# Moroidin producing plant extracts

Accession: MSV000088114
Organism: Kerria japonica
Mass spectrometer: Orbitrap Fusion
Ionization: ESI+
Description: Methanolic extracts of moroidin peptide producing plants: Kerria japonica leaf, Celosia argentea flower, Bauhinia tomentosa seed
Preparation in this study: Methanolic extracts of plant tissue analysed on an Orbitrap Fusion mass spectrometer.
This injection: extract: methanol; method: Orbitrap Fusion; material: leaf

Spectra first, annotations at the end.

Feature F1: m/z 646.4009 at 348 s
* (89.060 226) <C4H9O2+>
* (133.086 191) <C6H13O3+>
* (177.113 55) <C8H17O4+>
* (215.128 999) <C11H19O4+>
* (241.144 32)
* (259.154 209) <C13H23O5+>
* (303.181 204) <C15H27O6+>
* (347.206 91) <C17H31O7+>
* (391.231 42)
* (431.243 38)
* (449.254 32)
* (611.364 43) <C29H55O13+ (H2O + NH3 lost)>
Feature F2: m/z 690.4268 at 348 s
* (89.060 273) <C4H9O2+>
* (133.086 211) <C6H13O3+>
* (177.112 65) <C8H17O4+>
* (215.128 999) <C11H19O4+>
* (241.144 35)
* (259.154 227) <C13H23O5+>
* (303.180 197) <C15H27O6+>
* (347.207 90) <C17H31O7+>
* (391.233 38)
Feature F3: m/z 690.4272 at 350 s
* (89.060 289) <C4H9O2+>
* (133.086 218) <C6H13O3+>
* (177.112 73) <C8H17O4+>
* (184.072 30)
* (215.128 999) <C11H19O4+>
* (241.142 38)
* (259.154 242) <C13H23O5+>
* (303.180 226) <C15H27O6+>
* (347.206 114) <C17H31O7+>
* (391.234 37)
Feature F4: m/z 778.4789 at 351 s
* (87.045 66) <C4H7O2+>
* (89.060 342) <C4H9O2+>
* (133.086 265) <C6H13O3+>
* (177.112 80) <C8H17O4+>
* (215.128 999) <C11H19O4+>
* (241.143 41)
* (259.154 221) <C13H23O5+>
* (303.180 204) <C15H27O6+>
* (347.206 88) <C17H31O7+>
Feature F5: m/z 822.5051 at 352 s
* (87.045 46) <C4H7O2+>
* (89.060 344) <C4H9O2+>
* (125.096 31)
* (133.086 266) <C6H13O3+>
* (169.049 78) <C8H9O4+>
* (177.112 64) <C8H17O4+>
* (215.128 999) <C11H19O4+>
* (241.143 53) <C13H21O4+>
* (259.154 222) <C13H23O5+>
* (303.180 181) <C15H27O6+>
* (347.207 76) <C17H31O7+>
* (391.234 34)
Feature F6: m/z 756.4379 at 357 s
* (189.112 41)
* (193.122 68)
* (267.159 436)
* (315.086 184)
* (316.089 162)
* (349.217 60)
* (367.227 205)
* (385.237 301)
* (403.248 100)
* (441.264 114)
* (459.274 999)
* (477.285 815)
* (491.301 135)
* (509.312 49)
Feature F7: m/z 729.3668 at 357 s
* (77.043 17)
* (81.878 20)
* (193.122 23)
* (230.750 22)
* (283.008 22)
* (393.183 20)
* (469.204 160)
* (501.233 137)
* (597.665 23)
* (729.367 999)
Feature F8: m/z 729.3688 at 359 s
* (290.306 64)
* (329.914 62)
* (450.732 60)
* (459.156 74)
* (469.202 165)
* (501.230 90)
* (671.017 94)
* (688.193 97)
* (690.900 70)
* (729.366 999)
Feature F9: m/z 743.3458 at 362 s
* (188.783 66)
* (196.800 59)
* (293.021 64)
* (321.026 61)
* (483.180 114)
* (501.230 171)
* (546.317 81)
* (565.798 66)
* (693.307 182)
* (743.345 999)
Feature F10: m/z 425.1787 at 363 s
* (143.019 36)
* (175.045 31)
* (187.008 38)
* (203.040 39)
* (229.018 50)
* (243.048 153) <C8H12NaO7+ (C11H18O2 lost)>
* (245.063 112) <C8H14NaO7+ (C11H16O2 lost)>
* (287.037 959) <C9H12NaO9+ (C10H18 lost)>
* (289.053 999) <C9H14NaO9+ (C10H16 lost)>
* (381.188 63) <C18H30NaO7+ (CO2 lost)>
* (425.177 767) <C19H30NaO9+ (precursor)>
Feature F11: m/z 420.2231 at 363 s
* (81.070 999) <C6H9+>
* (85.029 57) <C4H5O2+>
* (95.086 103) <C7H11+>
* (97.029 44) <C5H5O2+>
* (105.019 113) <C3H5O4+>
* (127.039 143) <C6H7O3+>
* (137.133 508) <C10H17+>
* (145.049 104) <C6H9O4+>
* (231.050 53) <C9H11O7+ (C10H23NO2 lost)>
Feature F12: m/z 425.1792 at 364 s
* (157.035 33)
* (187.009 37)
* (229.018 50)
* (243.048 129) <C8H12NaO7+ (C11H18O2 lost)>
* (245.063 121) <C8H14NaO7+ (C11H16O2 lost)>
* (287.037 776) <C9H12NaO9+ (C10H18 lost)>
* (289.053 999) <C9H14NaO9+ (C10H16 lost)>
* (381.187 80)
* (425.178 742) <C19H30NaO9+ (precursor)>
Feature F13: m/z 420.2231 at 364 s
* (81.070 999) <C6H9+>
* (85.029 63) <C4H5O2+>
* (95.086 100) <C7H11+>
* (97.029 44) <C5H5O2+>
* (105.019 109) <C3H5O4+>
* (127.039 126) <C6H7O3+>
* (137.133 473) <C10H17+>
* (145.049 123) <C6H9O4+>
* (231.049 57) <C9H11O7+ (C10H23NO2 lost)>
Feature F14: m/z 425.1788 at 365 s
* (143.019 38)
* (157.034 36)
* (161.029 31)
* (187.009 37)
* (203.039 41) <C4H11O9+>
* (229.019 52)
* (243.048 127) <C8H12NaO7+ (C11H18O2 lost)>
* (245.063 124) <C8H14NaO7+ (C11H16O2 lost)>
* (287.037 719) <C9H12NaO9+ (C10H18 lost)>
* (289.053 999) <C9H14NaO9+ (C10H16 lost)>
* (381.188 72)
* (425.177 699) <C19H30NaO9+ (precursor)>
Feature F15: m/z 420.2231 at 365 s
* (81.070 999) <C6H9+>
* (85.029 70) <C4H5O2+>
* (95.086 110) <C7H11+>
* (97.029 54) <C5H5O2+>
* (105.019 129) <C3H5O4+>
* (127.039 139) <C6H7O3+>
* (137.132 565) <C10H17+>
* (145.049 134) <C6H9O4+>
* (231.050 67) <C9H11O7+ (C10H23NO2 lost)>
Feature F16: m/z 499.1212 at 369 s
* (185.042 21)
* (199.133 42) <C11H19O3+>
* (200.136 31)
* (227.052 69) <C8H12NaO6+>
* (251.068 105) <C14H12NaO3+>
* (271.042 112) <C9H12NaO8+>
* (349.153 48)
* (413.121 98) <C20H22NaO8+ (C3H2O3 lost)>
* (455.131 612) <C22H24NaO9+ (CO2 lost)>
* (499.121 999) <C23H24NaO11+ (precursor)>
Feature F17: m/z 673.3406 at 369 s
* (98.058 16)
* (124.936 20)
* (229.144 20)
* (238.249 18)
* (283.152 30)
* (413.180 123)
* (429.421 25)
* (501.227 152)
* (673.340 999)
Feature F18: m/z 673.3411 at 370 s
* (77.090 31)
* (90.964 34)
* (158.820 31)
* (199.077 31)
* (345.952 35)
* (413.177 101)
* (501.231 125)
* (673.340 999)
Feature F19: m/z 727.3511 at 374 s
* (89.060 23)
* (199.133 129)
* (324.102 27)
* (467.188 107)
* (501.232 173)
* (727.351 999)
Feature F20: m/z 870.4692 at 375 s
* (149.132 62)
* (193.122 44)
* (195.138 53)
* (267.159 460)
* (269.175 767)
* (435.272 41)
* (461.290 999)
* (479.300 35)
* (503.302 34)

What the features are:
F1 (646.4009): Ion C29H60NO14+, likely [M+NH4]+ of C29H56O14; structure open. (p = 0.98).
Structure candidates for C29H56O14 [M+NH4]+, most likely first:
- O=C(O)CCCCCCCC(=O)OCCOCCOCCOCCOCCOCCOCCOCCOCCOCCO (in silico) (0.16)
- none of these (0.84)
F2 (690.4268): Ion C31H64NO15+, likely [M+NH4]+ of C31H60O15; structure open. (p = 0.99).
Structure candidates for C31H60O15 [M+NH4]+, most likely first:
- O=C(O)CCCCCCCC(=O)OCCOCCOCCOCCOCCOCCOCCOCCOCCOCCOCCO (in silico) (0.20)
- none of these (0.80)
F3 (690.4272): Ion C31H64NO15+, likely [M+NH4]+ of C31H60O15; structure open.
Structure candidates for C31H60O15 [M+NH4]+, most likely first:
- O=C(O)CCCCCCCC(=O)OCCOCCOCCOCCOCCOCCOCCOCCOCCOCCOCCO (in silico) (0.20)
- none of these (0.80)
F4 (778.4789): Ion C35H72NO17+, likely [M+NH4]+ of C35H68O17; structure open.
Structure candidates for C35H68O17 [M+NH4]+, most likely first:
- O=C(O)CCCCCCCC(=O)OCCOCCOCCOCCOCCOCCOCCOCCOCCOCCOCCOCCOCCO (in silico) (0.22)
- none of these (0.78)
F5 (822.5051): Ion C37H76NO18+, likely [M+NH4]+ of C37H72O18; structure open. (p = 0.94).
Structure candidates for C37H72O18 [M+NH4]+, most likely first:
- O=C(O)CCCCCCCC(=O)OCCOCCOCCOCCOCCOCCOCCOCCOCCOCCOCCOCCOCCOCCO (in silico) (0.17)
- none of these (0.83)
F6 (756.4379): No confident match or formula.
F7 (729.3668): Unknown.
F8 (729.3688): Not annotated.
F9 (743.3458): Not annotated.
F10 (425.1787): Ion C19H30NaO9+, likely [M+Na]+ of C19H30O9; structure open. (p = 0.97).
Structure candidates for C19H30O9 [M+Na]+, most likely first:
- C=CC(C)(CCC=C(C)C)OC1OC(COC(=O)CC(=O)O)C(O)C(O)C1O (0.49)
- CC(C)=CCCC(C)=CCOC1OC(COC(=O)CC(=O)O)C(O)C(O)C1O (0.18)
- none of these (0.33)
F11 (420.2231): Ion C19H34NO9+, likely [M+NH4]+ of C19H30O9; structure open. (p = 0.98).
Structure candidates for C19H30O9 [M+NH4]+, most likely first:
- C=CC(C)(CCC=C(C)C)OC1OC(COC(=O)CC(=O)O)C(O)C(O)C1O (0.44)
- CC(C)=CCCC(C)=CCOC1OC(COC(=O)CC(=O)O)C(O)C(O)C1O (0.33)
- none of these (0.23)
F12 (425.1792): Ion C19H30NaO9+, likely [M+Na]+ of C19H30O9; structure open. (p = 0.97).
Structure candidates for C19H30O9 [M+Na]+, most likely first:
- C=CC(C)(CCC=C(C)C)OC1OC(COC(=O)CC(=O)O)C(O)C(O)C1O (0.49)
- CC(C)=CCCC(C)=CCOC1OC(COC(=O)CC(=O)O)C(O)C(O)C1O (0.18)
- none of these (0.33)
F13 (420.2231): Ion C19H34NO9+, likely [M+NH4]+ of C19H30O9; structure open. (p = 0.98).
Structure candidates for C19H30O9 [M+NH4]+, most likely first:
- C=CC(C)(CCC=C(C)C)OC1OC(COC(=O)CC(=O)O)C(O)C(O)C1O (0.44)
- CC(C)=CCCC(C)=CCOC1OC(COC(=O)CC(=O)O)C(O)C(O)C1O (0.33)
- none of these (0.23)
F14 (425.1788): Ion C19H30NaO9+, likely [M+Na]+ of C19H30O9; structure open. (p = 0.96).
Structure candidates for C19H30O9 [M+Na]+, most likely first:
- C=CC(C)(CCC=C(C)C)OC1OC(COC(=O)CC(=O)O)C(O)C(O)C1O (0.49)
- CC(C)=CCCC(C)=CCOC1OC(COC(=O)CC(=O)O)C(O)C(O)C1O (0.18)
- none of these (0.33)
F15 (420.2231): Ion C19H34NO9+, likely [M+NH4]+ of C19H30O9; structure open. (p = 0.98).
Structure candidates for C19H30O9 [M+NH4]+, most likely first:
- C=CC(C)(CCC=C(C)C)OC1OC(COC(=O)CC(=O)O)C(O)C(O)C1O (0.44)
- CC(C)=CCCC(C)=CCOC1OC(COC(=O)CC(=O)O)C(O)C(O)C1O (0.33)
- none of these (0.23)
F16 (499.1212): Ion C23H24NaO11+, likely [M+Na]+ of C23H24O11; structure open. (p = 0.98).
Structure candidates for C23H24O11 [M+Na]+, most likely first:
- O=C(O)CC(=O)OCC1OC(Oc2ccccc2COC(=O)c2ccccc2)C(O)C(O)C1O (in silico) (0.20)
- none of these (0.80)
F17 (673.3406): Unknown.
F18 (673.3411): Not annotated.
F19 (727.3511): No confident match or formula.
F20 (870.4692): Unassigned.
